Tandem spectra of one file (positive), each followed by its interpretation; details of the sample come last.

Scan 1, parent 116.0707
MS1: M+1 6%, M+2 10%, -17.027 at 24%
55.055;32 [C4H7+ (CH3NO2 lost)]  56.050;43 [C3H6N+ (C2H4O2 lost)]  59.049;38 [C3H7O+ (C2H3NO lost)]  60.912;26  69.070;36  70.065;100 [C4H8N+ (CH2O2 lost)]  75.106;25  84.045;30 [C4H6NO+ (CH4O lost)]  88.076;91 [C4H10NO+ (CO lost)]  97.995;30
116.071;77 [C5H10NO2+ (precursor)]
The ion is C5H10NO2+. Confidence 0.99. It comes off at 0.1 min. CE 35.

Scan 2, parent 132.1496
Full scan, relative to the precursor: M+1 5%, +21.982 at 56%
51.903;5  58.066;100 [C3H8N+ (C3H10N2 lost)]  70.066;34 [C4H8N+ (C2H10N2 lost)]  83.045;6  86.060;10  86.097;7 [C5H12N+ (CH6N2 lost)]  86.993;8  91.016;6  98.097;87  105.004;6
115.124;36 [C6H15N2+ (NH3 lost)]  132.150;43 [C6H18N3+ (precursor)]
The ion is C6H18N3+. Likely class: Organonitrogen compounds. Confidence 1.00. It comes off at 0.5 min. CE 35.

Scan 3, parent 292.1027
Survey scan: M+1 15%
57.034;22 [C3H5O+]  57.070;46 [C4H9+]  59.050;82 [C3H7O+]  64.930;12  71.086;32 [C5H11+]  77.065;13  82.065;45 [C5H8N+]  84.045;63 [C4H6NO+]  85.029;36 [C4H5O2+]  85.102;31 [C6H13+]
97.023;13  128.071;100 [C6H10NO2+]  129.074;53  130.050;37 [C5H8NO3+]  133.129;13  145.050;16 [C6H9O4+]  148.061;16 [C5H10NO4+]  149.992;15  150.001;14  168.066;64 [C8H10NO3+]
173.092;16  177.202;12  182.082;29 [C9H12NO3+]  192.106;14  231.214;15  232.083;90 [C9H14NO6+ (C2H4O2 lost)]  246.098;32 [C10H16NO6+ (CH2O2 lost)]  292.104;42 [C11H18NO8+ (precursor)]
Ion formula probably C11H18NO8+. Confidence 0.89. It comes off at 1.1 min. CE 35.

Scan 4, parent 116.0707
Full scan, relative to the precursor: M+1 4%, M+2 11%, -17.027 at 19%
53.935;10  55.055;19 [C4H7+ (CH3NO2 lost)]  56.050;15 [C3H6N+ (C2H4O2 lost)]  69.070;20  70.066;100 [C4H8N+ (CH2O2 lost)]  71.049;13 [C4H7O+ (CH3NO lost)]  84.045;24 [C4H6NO+ (CH4O lost)]  88.076;53 [C4H10NO+ (CO lost)]  116.071;34 [C5H10NO2+ (precursor)]
The ion is C5H10NO2+. Confidence 0.99. It comes off at 0.9 min. CE 35.

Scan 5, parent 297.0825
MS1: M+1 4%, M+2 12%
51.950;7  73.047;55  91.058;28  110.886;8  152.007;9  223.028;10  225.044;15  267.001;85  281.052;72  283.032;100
Not annotated. It comes off at 1.8 min. CE 35.

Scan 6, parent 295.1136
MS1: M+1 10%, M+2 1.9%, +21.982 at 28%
56.050;2  84.045;99 [C4H6NO+]  85.029;2  102.056;37 [C4H8NO2+]  130.051;53 [C5H8NO3+]  148.061;100 [C5H10NO4+]
The ion is C10H19N2O8+. Likely class: Carboxylic acids and derivatives. Confidence 1.00. It comes off at 0.8 min. CE 35.

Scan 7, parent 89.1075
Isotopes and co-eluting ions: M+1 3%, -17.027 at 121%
61.029;26  72.081;100 [C4H10N+ (NH3 lost)]
Best structure, with high confidence: Putrescine, NCCCCN (C4H12N2, [M+H]+). Likely class: Organonitrogen compounds. Confidence 0.93. It comes off at 0.6 min. CE 35.
Candidates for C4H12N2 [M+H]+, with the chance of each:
  93% Putrescine, NCCCCN
  7% other

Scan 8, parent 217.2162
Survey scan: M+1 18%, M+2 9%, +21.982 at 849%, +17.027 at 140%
50.081;2  55.055;11 [C4H7+]  55.056;2  57.070;51 [C4H9+]  59.050;100 [C3H7O+]  62.906;2  69.070;72 [C5H9+]  71.086;32 [C5H11+]  73.065;3  85.102;23 [C6H13+]
89.060;7  111.117;31 [C8H15+]  113.989;2  149.979;2  155.071;4  158.992;3  168.975;3  174.985;3  184.969;3  198.986;5
Ion C13H29O2+, likely [M+H]+ of C13H28O2; structure open. Confidence 0.99. It comes off at 0.4 min. CE 35.

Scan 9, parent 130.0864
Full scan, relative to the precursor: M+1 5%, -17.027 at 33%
56.050;33 [C3H6N+ (C3H6O2 lost)]  69.070;54 [C5H9+ (CH3NO2 lost)]  74.024;100 [C2H4NO2+ (C4H8 lost)]  84.045;53 [C4H6NO+ (C2H6O lost)]  84.081;47 [C5H10N+ (CH2O2 lost)]  99.934;20  100.025;20
The ion is C6H12NO2+. Confidence 1.00. It comes off at 1.2 min. CE 35.

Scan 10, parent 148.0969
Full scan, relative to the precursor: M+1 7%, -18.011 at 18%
74.024;100 [C2H4NO2+ (C4H10O lost)]  84.045;6 [C4H6NO+ (C2H8O2 lost)]  130.087;4
The ion is C6H14NO3+. Likely class: Carboxylic acids and derivatives. Confidence 1.00. It comes off at 1.2 min. CE 35.

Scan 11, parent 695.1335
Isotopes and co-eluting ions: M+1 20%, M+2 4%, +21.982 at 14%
97.029;2  136.062;100 [C5H6N5+]  149.999;2  197.222;2  348.072;67  617.189;2
The ion is C20H29N10O14P2+. Likely class: Purine nucleotides. Confidence 0.99. It comes off at 1.2 min. CE 35.

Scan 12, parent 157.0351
55.055;3  61.011;5 [C2H5S+ (C2H8O2S lost)]  63.998;14  68.014;10  69.070;2  79.022;100 [C2H7OS+ (C2H6OS lost)]  111.020;4
The ion is C4H13O2S2+. Confidence 0.98. It comes off at 1.1 min. CE 35.

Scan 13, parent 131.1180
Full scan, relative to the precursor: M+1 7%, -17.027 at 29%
60.045;7 [C2H6NO+ (C4H9N lost)]  72.045;7 [C3H6NO+ (C3H9N lost)]  72.081;100 [C4H10N+ (C2H5NO lost)]  98.985;3  114.092;80 [C6H12NO+ (NH3 lost)]  131.119;12 [C6H15N2O+ (precursor)]
The ion is C6H15N2O+. Likely class: Carboximidic acids and derivatives. Confidence 1.00. It comes off at 0.8 min. CE 35.

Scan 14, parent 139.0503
55.055;9 [C4H7+ (C2N2O2 lost)]  56.965;8  57.070;4  59.050;4  60.987;4  66.034;6 [C4H4N+ (C2H3NO2 lost)]  67.055;6 [C5H7+ (CN2O2 lost)]  68.050;3  69.034;100 [C4H5O+ (C2H2N2O lost)]  69.070;11
77.039;4  78.997;6  79.055;9  80.058;2  81.070;13  82.074;15  83.050;14 [C5H7O+ (CN2O lost)]  83.086;3  84.960;55  91.055;5
93.013;2  93.045;28 [C5H5N2+ (CH2O2 lost)]  93.070;11  95.050;6  95.061;9 [C5H7N2+ (CO2 lost)]  95.086;9  96.089;6  97.008;8  97.065;11  102.971;6
105.070;3  111.024;13  121.040;31 [C6H5N2O+ (H2O lost)]  121.102;9  139.051;29 [C6H7N2O2+ (precursor)]
Ion C6H7N2O2+, likely [M+H]+ of C6H6N2O2; structure open. Confidence 0.96. It comes off at 1.4 min. CE 35.
Candidates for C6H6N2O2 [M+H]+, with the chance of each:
  44% Urocanic acid, O=C(O)C=Cc1cnc[nH]1
  10% 2-(1H-pyrimidin-6-ylidene)acetic acid, O=C(O)C=C1C=CN=CN1
  3% 2-cyanoethyl-isoxazolin-5-one, N#CCCC1=NOC(=O)C1
  3% 1H-1,4-diazepine-7-carboxylic acid, O=C(O)C1=CC=NC=CN1
  3% 3-imino-4H-pyridine-2-carboxylic acid, N=C1CC=CN=C1C(=O)O
  37% other

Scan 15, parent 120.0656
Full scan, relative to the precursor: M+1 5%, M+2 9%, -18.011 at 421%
56.050;100 [C3H6N+ (CH2O2 + H2O lost)]  74.061;81 [C3H8NO+ (CH2O2 lost)]  91.055;20  102.055;19 [C4H8NO2+ (H2O lost)]  105.067;10  105.131;12
Ion C4H10NO3+, likely [M+H]+ of C4H9NO3; structure open. Likely class: Carboxylic acids and derivatives. Confidence 0.98. It comes off at 0.8 min. CE 35.
Candidates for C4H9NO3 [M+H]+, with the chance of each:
  16% threonine, CC(O)C(N)C(=O)O
  84% other

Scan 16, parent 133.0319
55.018;3  56.942;4  61.011;11 [C2H5S+ (C3H4O2 lost)]  67.054;8 [C5H7+ (H2O2S lost)]  68.983;3  73.065;100 [C4H9O+ (COS lost)]  79.055;3  87.027;10 [C4H7S+ (CH2O2 lost)]  87.044;3  91.055;5
101.060;4  105.004;4  105.070;11  110.902;2  127.133;3  133.032;5 [C5H9O2S+ (precursor)]
The ion is C5H9O2S+. Confidence 0.99. It comes off at 1.5 min. CE 35.
Candidates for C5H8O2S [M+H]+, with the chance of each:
  6% C=CCOC(=O)SC (in silico)
  5% 4,4-dimethyl-1,3-oxathiolan-2-one, CC1(C)COC(=O)S1
  89% other

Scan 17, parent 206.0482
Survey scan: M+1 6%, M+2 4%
55.018;5 [C3H3O+]  56.050;5 [C3H6N+]  57.034;2  58.995;36 [C2H3S+]  61.011;2  68.050;3  73.029;5 [C3H5O2+]  76.022;6 [C2H6NS+]  80.050;34 [C5H6N+]  83.013;8 [C4H3O2+]
84.045;54 [C4H6NO+]  85.029;31 [C4H5O2+]  86.990;11 [C3H3OS+]  88.022;3  97.011;8 [C5H5S+]  98.990;11 [C4H3OS+]  102.055;7 [C4H8NO2+]  105.001;7 [C3H5O2S+]  108.045;5 [C6H6NO+ (CH6O3S lost)]  114.038;16 [C5H8NS+ (C2H4O4 lost)]
116.053;3  117.001;5 [C4H5O2S+ (C3H7NO2 lost)]  122.027;6 [C3H8NO2S+ (C4H4O2 lost)]  142.033;100 [C6H8NOS+ (CH2O2 + H2O lost)]  160.043;7 [C6H10NO2S+ (CH2O2 lost)]  177.957;2  188.038;7 [C7H10NO3S+ (H2O lost)]  189.022;16 [C7H9O4S+ (NH3 lost)]  206.049;23 [C7H12NO4S+ (precursor)]
Ion C7H12NO4S+, likely [M+H]+ of C7H11NO4S; structure open. Confidence 0.91. It comes off at 2.3 min. CE 35.
Candidates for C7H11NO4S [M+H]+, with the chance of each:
  17% 4-[[(1R)-1-carboxy-2-sulfanylethyl]amino]but-2-enoic acid, O=C(O)C=CCNC(CS)C(=O)O
  13% O=C(O)CCC1NC(C(=O)O)CS1 (in silico)
  4% 4-[(2R)-2-amino-2-carboxyethyl]sulfanylbut-2-enoic acid, NC(CSCC=CC(=O)O)C(=O)O
  66% other

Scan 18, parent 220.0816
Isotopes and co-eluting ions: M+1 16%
50.920;6  56.050;48 [C3H6N+]  73.029;10 [C3H5O2+]  74.024;16 [C2H4NO2+]  74.060;64 [C3H8NO+]  79.964;5  84.045;13 [C4H6NO+]  101.024;17 [C4H5O3+ (piece *C(=O)CCC(=O)O)]  102.055;100 [C4H8NO2+ (piece *CCC(N)C(=O)O)]  120.066;21 [C4H10NO3+ (piece *OCCC(N)C(=O)O)]
125.066;7  147.824;6  181.193;6
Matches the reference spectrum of O-succinyl-homoserine. Formula C8H13NO6, ion [M+H]+, structure NC(CCOC(=O)CCC(=O)O)C(=O)O. It comes off at 1.5 min. CE 35.

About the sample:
Sample origin: Vibrio cholerae
Instrument: Thermo Fusion Orbitrap
Sample metadata: strain: N16961 background; material: bacterial cells; method: rp pos; genotype: wild type; sample source: Bacterial origin
Study: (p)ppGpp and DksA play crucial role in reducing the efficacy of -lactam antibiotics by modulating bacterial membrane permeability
